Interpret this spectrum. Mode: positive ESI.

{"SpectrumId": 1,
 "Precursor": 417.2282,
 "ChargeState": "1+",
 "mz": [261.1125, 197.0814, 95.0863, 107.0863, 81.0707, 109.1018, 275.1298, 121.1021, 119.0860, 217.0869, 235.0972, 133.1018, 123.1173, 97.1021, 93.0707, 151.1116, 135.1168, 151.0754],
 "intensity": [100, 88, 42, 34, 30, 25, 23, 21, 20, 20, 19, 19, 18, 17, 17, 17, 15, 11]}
Ion formula probably C24H33O6+. Estimated probability 0.81. It comes off at 15.9 min.
Peak assignments: 275.1298 C16H19O4+; 261.1125 C15H17O4+; 235.0972 C13H15O4+; 217.0869 C13H13O3+; 197.0814 C10H13O4+; 151.1116 C10H15O+; 151.0754 C9H11O2+; 135.1168 C10H15+; 133.1018 C10H13+; 123.1173 C9H15+; 121.1021 C9H13+; 119.0860 C9H11+; 109.1018 C8H13+; 107.0863 C8H11+; 97.1021 C7H13+; 95.0863 C7H11+; 93.0707 C7H9+; 81.0707 C6H9+

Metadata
Source: Mus musculus
Instrument: Q-Exactive
Study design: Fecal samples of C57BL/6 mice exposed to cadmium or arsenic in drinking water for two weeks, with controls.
Run details: strain: C57BL/6; method: nanoLC Q-Exactive positive DDA; material: feces; medium: drinking water; time: 2 weeks exposure
Project: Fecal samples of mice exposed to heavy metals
